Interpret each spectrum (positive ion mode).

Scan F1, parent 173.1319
43.018: 18; 55.054: 13 = C4H7+; 57.033: 14; 57.070: 24 = C4H9+; 59.049: 15; 60.044: 18; 67.054: 100 = C5H7+; 69.070: 29 = C5H9+; 71.049: 19; 85.064: 18; 93.070: 21 = C7H9+; 95.049: 45; 95.085: 32 = C7H11+; 109.101: 27 = C8H13+; 111.044: 14; 113.059: 30; 131.085: 19 = C10H11+; 137.096: 14; 145.101: 21 = C11H13+; 155.070: 16; 155.106: 27; 173.132: 59 = precursor
Result: Ion formula C13H17+; adduct and structure open. Eluted at 118 s.

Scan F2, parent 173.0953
43.018: 23 = C2H3O+; 55.054: 17 = C4H7+; 57.033: 16 = C3H5O+; 57.070: 25 = C4H9+; 59.049: 15 = C3H7O+; 60.044: 20; 67.054: 100 = C5H7+; 69.070: 28 = C5H9+; 71.049: 17 = C4H7O+; 85.065: 19 = C5H9O+; 93.070: 18 = C7H9+; 95.049: 46 = C6H7O+; 95.085: 36; 109.101: 25; 111.044: 16; 113.059: 36; 127.075: 13; 131.085: 22 = C10H11+; 145.101: 19 = C11H13+; 155.070: 17; 155.106: 27; 173.096: 52 = precursor
Result: Ion formula C12H13O+; adduct and structure open. Eluted at 128 s.

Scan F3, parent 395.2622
57.033: 3; 57.070: 3; 59.049: 34 = C3H7O+; 73.028: 2; 83.085: 2; 85.101: 2; 87.044: 100 = C4H7O2+; 88.047: 3; 97.101: 2; 101.059: 37 = C5H9O2+; 115.075: 2; 117.091: 4 = C6H13O2+; 145.085: 2; 158.823: 1; 160.861: 2
Result: C19H39O8+; most likely C19H38O8 as [M+H]+. No structure assigned. Eluted at 126 s.

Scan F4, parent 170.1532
43.018: 53 = C2H3O+; 55.054: 39 = C4H7+; 57.033: 26 = C3H5O+; 57.070: 52 = C4H9+; 69.070: 100 = C5H9+; 71.049: 36 = C4H7O+; 73.065: 22 = C4H9O+; 81.070: 40 = C6H9+; 83.085: 69 = C6H11+; 85.064: 23 = C5H9O+; 93.070: 33 = C7H9+; 95.085: 40 = C7H11+; 97.101: 40 = C7H13+; 107.085: 96 = C8H11+; 109.064: 30; 109.101: 50 = C8H13+; 111.080: 32 = C7H11O+; 123.116: 96 = C9H15+; 125.096: 42 = C8H13O+; 151.111: 43; 153.091: 34; 170.153: 43 = precursor
Result: C10H20NO+; most likely C10H16O as [M+NH4]+. No structure assigned. Eluted at 120 s.

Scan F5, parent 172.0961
43.018: 23 = C2H3O+; 55.054: 14 = C4H7+; 57.033: 15 = C3H5O+; 57.070: 26 = C4H9+; 59.049: 17 = C3H7O+; 60.044: 20; 67.054: 100 = C5H7+; 69.070: 28 = C5H9+; 71.049: 18 = C4H7O+; 83.085: 15 = C6H11+; 85.064: 19 = C5H9O+; 93.070: 19 = C7H9+; 95.049: 46 = C6H7O+; 95.085: 31 = C7H11+; 109.101: 21; 111.044: 16 = C6H7O2+; 113.059: 30 = C6H9O2+; 131.085: 20; 145.101: 20; 145.122: 14; 155.070: 18 = C8H11O3+; 155.106: 24
Result: C8H14NO3+; most likely C8H10O3 as [M+NH4]+. No structure assigned. Eluted at 126 s.

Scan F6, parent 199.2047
55.054: 21 = C4H7+; 57.070: 37 = C4H9+; 60.044: 12; 69.070: 100 = C5H9+; 71.049: 17 = C4H7O+; 71.085: 10 = C5H11+; 81.070: 8 = C6H9+; 83.085: 30 = C6H11+; 93.069: 9; 95.085: 9 = C7H11+; 97.101: 18 = C7H13+; 105.069: 8; 107.085: 11; 109.101: 8 = C8H13+; 111.080: 8; 111.116: 73 = C8H15+; 121.101: 10; 125.096: 8; 157.101: 10; 163.148: 8; 181.122: 8; 181.158: 11
Result: C13H27O+; most likely C13H26O as [M+H]+. No structure assigned. Eluted at 124 s.

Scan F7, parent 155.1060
43.018: 29 = C2H3O+; 57.033: 15 = C3H5O+; 57.070: 11 = C4H9+; 67.054: 20 = C5H7+; 69.070: 10 = C5H9+; 71.049: 28 = C4H7O+; 81.070: 27 = C6H9+; 85.064: 18 = C5H9O+; 93.070: 33 = C7H9+; 95.049: 10 = C6H7O+; 95.085: 48 = C7H11+; 97.064: 12 = C6H9O+; 98.984: 9; 99.044: 8 = C5H7O2+; 109.064: 13 = C7H9O+; 109.101: 100 = C8H13+; 111.080: 14 = C7H11O+; 113.071: 8; 113.096: 11 = C7H13O+; 137.096: 35 = C9H13O+; 137.132: 16; 155.106: 64 = precursor
Result: Ion formula C9H15O2+; adduct and structure open. Eluted at 123 s.

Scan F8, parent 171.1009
43.018: 26 = C2H3O+; 55.054: 48 = C4H7+; 57.070: 43 = C4H9+; 59.049: 21 = C3H7O+; 69.070: 100 = C5H9+; 71.049: 19 = C4H7O+; 71.085: 19 = C5H11+; 73.065: 27 = C4H9O+; 83.085: 70 = C6H11+; 87.080: 18 = C5H11O+; 93.070: 18 = C7H9+; 97.101: 38 = C7H13+; 107.085: 24 = C8H11+; 109.101: 16 = C8H13+; 111.080: 24 = C7H11O+; 111.116: 16; 125.096: 35 = C8H13O+; 125.132: 18; 143.106: 19 = C8H15O2+; 153.091: 32 = C9H13O2+; 153.127: 21; 171.101: 17 = precursor
Result: C9H15O3+; most likely C9H14O3 as [M+H]+. No structure assigned. Eluted at 124 s.

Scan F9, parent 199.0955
55.054: 20 = C4H7+; 57.070: 46 = C4H9+; 60.044: 9; 69.070: 100 = C5H9+; 71.049: 19 = C4H7O+; 71.085: 10 = C5H11+; 81.070: 9 = C6H9+; 83.085: 31 = C6H11+; 93.069: 10 = C7H9+; 95.085: 10 = C7H11+; 97.101: 17 = C7H13+; 107.085: 10 = C8H11+; 109.101: 8 = C8H13+; 111.080: 10 = C7H11O+; 111.116: 74 = C8H15+; 121.101: 11 = C9H13+; 123.116: 8; 157.101: 10; 163.148: 10; 181.085: 10 = C10H13O3+; 181.122: 9; 181.158: 10
Result: C10H15O4+; most likely C10H14O4 as [M+H]+. No structure assigned. Eluted at 123 s.

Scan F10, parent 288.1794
57.070: 33 = C4H9+; 59.049: 7 = C3H7O+; 69.070: 18 = C5H9+; 71.049: 7 = C4H7O+; 71.085: 11 = C5H11+; 73.028: 26 = C3H5O2+; 85.101: 8 = C6H13+; 89.059: 6 = C4H9O2+; 95.085: 8 = C7H11+; 109.101: 8 = C8H13+; 111.116: 25 = C8H15+; 115.075: 9 = C6H11O2+; 116.070: 7 = C5H10NO2+; 125.096: 9 = C8H13O+; 127.111: 10 = C8H15O+; 143.106: 13 = C8H15O2+; 144.065: 37 = C6H10NO3+; 162.076: 21 = C6H12NO4+; 170.153: 12 = C10H20NO+; 207.137: 7 = C13H19O2+; 242.174: 100 = C13H24NO3+; 243.178: 7
Result: C14H26NO5+; most likely C14H25NO5 as [M+H]+. No structure assigned. Eluted at 117 s.

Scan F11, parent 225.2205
55.054: 48 = C4H7+; 57.070: 100 = C4H9+; 69.070: 76 = C5H9+; 71.085: 41 = C5H11+; 81.070: 32 = C6H9+; 83.085: 67 = C6H11+; 86.060: 43; 95.085: 48 = C7H11+; 97.101: 55 = C7H13+; 107.085: 39 = C8H11+; 109.101: 46 = C8H13+; 121.101: 45 = C9H13+; 123.080: 32; 125.096: 27 = C8H13O+; 135.116: 38; 141.090: 40; 149.095: 34; 149.132: 33; 163.111: 38; 191.106: 57; 209.116: 43; 209.153: 32
Result: Ion formula C15H29O+; adduct and structure open. Eluted at 121 s.
Chance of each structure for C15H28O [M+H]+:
- Pentadec-8-en-2-one, CCCCCCC=CCCCCCC(C)=O: 0.04
- pentadec-10-en-2-one, CCCCC=CCCCCCCCC(C)=O: 0.04
- pentadec-12-en-2-one, CCC=CCCCCCCCCCC(C)=O: 0.04
- none of these: 0.88

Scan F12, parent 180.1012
43.018: 38 = C2H3O+; 45.033: 43 = C2H5O+; 57.070: 37 = C4H9+; 59.049: 59 = C3H7O+; 73.028: 100 = C3H5O2+; 81.070: 33 = C6H9+; 93.069: 36 = C7H9+; 95.049: 36 = C6H7O+; 95.085: 36 = C7H11+; 105.069: 34 = C8H9+; 107.085: 33 = C8H11+; 109.101: 28 = C8H13+; 119.085: 54 = C9H11+; 121.064: 44 = C8H9O+; 121.101: 78 = C9H13+; 123.080: 54 = C8H11O+; 135.116: 44; 137.096: 28 = C9H13O+; 161.095: 52; 161.132: 51; 163.111: 43; 180.101: 43 = precursor
Result: Ion formula C10H14NO2+; adduct and structure open. Eluted at 120 s.

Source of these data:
Sample origin: Archangium primigenium
Mass spectrometer: Orbitrap Fusion
Method: Orbitrap Fusion
Study: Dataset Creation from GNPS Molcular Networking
Tags: Archangium
MassIVE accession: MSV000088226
